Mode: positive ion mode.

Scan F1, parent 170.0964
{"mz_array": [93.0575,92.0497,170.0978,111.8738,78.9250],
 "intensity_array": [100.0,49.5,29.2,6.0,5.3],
 "label": ["C6H7N+•","C6H6N+ (loss of C6H6)","precursor","",""]}
Interpretation: Composition C12H12N+; not identified further. Class: Benzene and substituted derivatives. tR 6.4 min.

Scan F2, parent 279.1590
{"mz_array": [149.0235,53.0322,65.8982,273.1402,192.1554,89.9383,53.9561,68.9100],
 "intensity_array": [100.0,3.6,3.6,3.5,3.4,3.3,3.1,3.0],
 "label": ["C8H5O3+ (loss of C8H18O)","","","","","","",""]}
Interpretation: Ion C16H23O4+, likely [M+H]+ of C16H22O4; structure open. tR 4.8 min.
Possible structures for C16H22O4 [M+H]+ (probability): Diisobutyl phthalate, CC(C)COC(=O)c1ccccc1C(=O)OCC(C)C: 23%; Octyl hydrogen phthalate, CCCCCCCCOC(=O)c1ccccc1C(=O)O: 6%; Dibutyl phthalate, CCCCOC(=O)c1ccccc1C(=O)OCCCC: 6%; not listed: 65%

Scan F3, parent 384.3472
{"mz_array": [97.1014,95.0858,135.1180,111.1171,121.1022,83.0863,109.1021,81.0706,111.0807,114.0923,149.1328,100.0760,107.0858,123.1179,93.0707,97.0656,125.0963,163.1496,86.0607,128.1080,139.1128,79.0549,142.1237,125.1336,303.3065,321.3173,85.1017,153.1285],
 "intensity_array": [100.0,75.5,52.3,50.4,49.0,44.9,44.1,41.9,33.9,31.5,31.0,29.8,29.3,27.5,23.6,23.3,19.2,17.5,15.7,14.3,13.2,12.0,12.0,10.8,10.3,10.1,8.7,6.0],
 "label": ["C7H13+","C7H11+","C10H15+","C8H15+","C9H13+","C6H11+","C8H13+","C6H9+","C7H11O+","C6H12NO+","C11H17+","C5H10NO+","C8H11+","C9H15+","C7H9+","C6H9O+","C8H13O+","","C4H8NO+","C7H14NO+","C9H15O+","C6H7+","C8H16NO+","C9H17+","","","C6H13+","C10H17O+"]}
Interpretation: Ion C23H46NO3+, likely [M+H]+ of C23H45NO3; structure open. Class: Fatty Acyls. tR 10.8 min.
Possible structures for C23H45NO3 [M+H]+ (probability): 23-amino-23-oxotricosanoic acid, NC(=O)CCCCCCCCCCCCCCCCCCCCCC(=O)O: 13%; not listed: 87%

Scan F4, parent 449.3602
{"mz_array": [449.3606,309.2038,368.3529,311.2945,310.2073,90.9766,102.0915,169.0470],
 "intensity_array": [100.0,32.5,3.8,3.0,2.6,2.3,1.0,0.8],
 "label": ["precursor","C16H30NaO4+ (loss of C10H20)","","C20H39O2+ (loss of C6H11NaO2)","","","",""]}
Interpretation: Ion C26H50NaO4+, likely [M+Na]+ of C26H50O4; structure open. tR 10.8 min.
Possible structures for C26H50O4 [M+Na]+ (probability): bis(8-methylnonyl) hexanedioate, CC(C)CCCCCCCOC(=O)CCCCC(=O)OCCCCCCCC(C)C: 24%; bis(2-propylheptyl) hexanedioate, CCCCCC(CCC)COC(=O)CCCCC(=O)OCC(CCC)CCCCC: 13%; bis(2-ethyloctyl) hexanedioate, CCCCCCC(CC)COC(=O)CCCCC(=O)OCC(CC)CCCCCC: 5%; bis(5-methyl-2-propan-2-ylhexyl) hexanedioate, CC(C)CCC(COC(=O)CCCCC(=O)OCC(CCC(C)C)C(C)C)C(C)C: 4%; not listed: 54%

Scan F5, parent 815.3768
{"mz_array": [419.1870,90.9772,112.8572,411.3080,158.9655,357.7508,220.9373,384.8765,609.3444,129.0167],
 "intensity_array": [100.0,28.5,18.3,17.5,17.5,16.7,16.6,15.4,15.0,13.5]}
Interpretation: Unassigned. tR 10.6 min.

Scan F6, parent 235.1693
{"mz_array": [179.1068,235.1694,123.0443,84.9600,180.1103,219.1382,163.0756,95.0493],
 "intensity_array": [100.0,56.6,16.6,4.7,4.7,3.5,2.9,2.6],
 "label": ["C11H15O2+ (loss of C4H8)","precursor","C7H7O2+ (loss of C8H16)","","","","",""]}
Interpretation: C15H22O2, seen as [M+H]+; assigned to 3,5-Ditert-butyl-4-hydroxybenzaldehyde, CC(C)(C)c1cc(C=O)cc(C(C)(C)C)c1O. tR 10.1 min.
Possible structures for C15H22O2 [M+H]+ (probability): 3,5-Ditert-butyl-4-hydroxybenzaldehyde, CC(C)(C)c1cc(C=O)cc(C(C)(C)C)c1O: 91%; 3,5-Di-tert-butylsalicylaldehyde, CC(C)(C)c1cc(C=O)c(O)c(C(C)(C)C)c1: 5%; not listed: 4%

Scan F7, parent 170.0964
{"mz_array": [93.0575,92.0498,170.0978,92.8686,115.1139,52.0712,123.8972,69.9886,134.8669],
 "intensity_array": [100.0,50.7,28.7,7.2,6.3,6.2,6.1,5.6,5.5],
 "label": ["C6H7N+•","C6H6N+ (loss of C6H6)","precursor","","","","","",""]}
Interpretation: Composition C12H12N+; not identified further. tR 7.0 min.

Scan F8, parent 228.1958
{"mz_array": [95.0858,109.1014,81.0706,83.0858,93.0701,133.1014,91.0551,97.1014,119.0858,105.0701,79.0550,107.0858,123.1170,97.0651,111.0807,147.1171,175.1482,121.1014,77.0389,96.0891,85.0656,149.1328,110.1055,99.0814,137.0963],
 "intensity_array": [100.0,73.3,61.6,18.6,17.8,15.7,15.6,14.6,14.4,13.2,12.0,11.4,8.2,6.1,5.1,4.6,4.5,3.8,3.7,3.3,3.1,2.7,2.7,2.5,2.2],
 "label": ["C7H11+ (loss of C6H15NO2)","C8H13+ (loss of C5H13NO2)","C6H9+ (loss of C7H17NO2)","C6H11+ (loss of C7H15NO2)","C7H9+ (loss of C6H17NO2)","C10H13+ (loss of C3H13NO2)","C7H7+ (loss of C6H19NO2)","C7H13+ (loss of C6H13NO2)","C9H11+ (loss of C4H15NO2)","C8H9+ (loss of C5H17NO2)","C6H7+ (loss of C7H19NO2)","C8H11+ (loss of C5H15NO2)","C9H15+ (loss of C4H11NO2)","C6H9O+ (loss of C7H17NO)","C7H11O+ (loss of C6H15NO)","C11H15+ (loss of C2H11NO2)","C13H19+ (loss of 2 H2O + NH3)","","","","","","","",""]}
Interpretation: Composition C13H26NO2+; not identified further. tR 9.3 min.

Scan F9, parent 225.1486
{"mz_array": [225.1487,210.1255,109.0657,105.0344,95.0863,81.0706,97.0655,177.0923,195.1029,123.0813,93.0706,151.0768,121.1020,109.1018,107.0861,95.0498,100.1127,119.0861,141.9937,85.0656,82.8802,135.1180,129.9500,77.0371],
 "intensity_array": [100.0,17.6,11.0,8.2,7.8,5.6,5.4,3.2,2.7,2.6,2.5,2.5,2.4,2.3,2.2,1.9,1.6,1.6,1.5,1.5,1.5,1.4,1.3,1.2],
 "label": ["precursor","C12H18O3+•","C7H9O+ (loss of C6H12O2)","C7H5O+ (loss of C6H16O2)","C7H11+ (loss of C6H10O3)","C6H9+ (loss of C7H12O3)","C6H9O+ (loss of C7H12O2)","C11H13O2+ (loss of C2H8O)","C11H15O3+ (loss of C2H6)","C8H11O+ (loss of C5H10O2)","C7H9+ (loss of C6H12O3)","","C9H13+ (loss of C4H8O3)","C8H13+ (loss of C5H8O3)","C8H11+ (loss of C5H10O3)","C6H7O+ (loss of C7H14O2)","","C9H11+ (loss of C4H10O3)","","C5H9O+ (loss of C8H12O2)","","C10H15+ (loss of C3H6O3)","",""]}
Interpretation: Ion C13H21O3+, likely [M+H]+ of C13H20O3; structure open. tR 9.4 min.

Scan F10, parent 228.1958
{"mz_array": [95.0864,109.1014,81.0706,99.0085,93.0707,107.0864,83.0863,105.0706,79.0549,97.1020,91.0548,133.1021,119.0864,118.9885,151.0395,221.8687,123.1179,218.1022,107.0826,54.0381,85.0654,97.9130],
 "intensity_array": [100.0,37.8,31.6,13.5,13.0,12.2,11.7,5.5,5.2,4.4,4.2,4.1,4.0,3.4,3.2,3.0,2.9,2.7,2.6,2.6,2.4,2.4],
 "label": ["C7H11+ (loss of C6H15NO2)","C8H13+ (loss of C5H13NO2)","C6H9+ (loss of C7H17NO2)","","C7H9+ (loss of C6H17NO2)","C8H11+ (loss of C5H15NO2)","C6H11+ (loss of C7H15NO2)","C8H9+ (loss of C5H17NO2)","C6H7+ (loss of C7H19NO2)","C7H13+ (loss of C6H13NO2)","C7H7+ (loss of C6H19NO2)","C10H13+ (loss of C3H13NO2)","","","","","","","","","",""]}
Interpretation: Composition C13H26NO2+; not identified further. tR 9.8 min.

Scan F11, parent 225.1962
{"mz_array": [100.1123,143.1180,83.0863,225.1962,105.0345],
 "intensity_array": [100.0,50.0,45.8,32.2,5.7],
 "label": ["C6H14N+ (loss of C7H11NO)","C7H15N2O+ (loss of C6H10)","C6H11+ (loss of C7H14N2O)","precursor","C7H5O+ (loss of C6H20N2)"]}
Interpretation: C13H24N2O, seen as [M+H]+; assigned to Dicyclohexylurea, O=C(NC1CCCCC1)NC1CCCCC1. Class: Organic carbonic acids and derivatives. tR 9.5 min.
Possible structures for C13H24N2O [M+H]+ (probability): Dicyclohexylurea, O=C(NC1CCCCC1)NC1CCCCC1: 97%; not listed: 3%

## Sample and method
Mass spectrometer: Thermo Fusion
Sample: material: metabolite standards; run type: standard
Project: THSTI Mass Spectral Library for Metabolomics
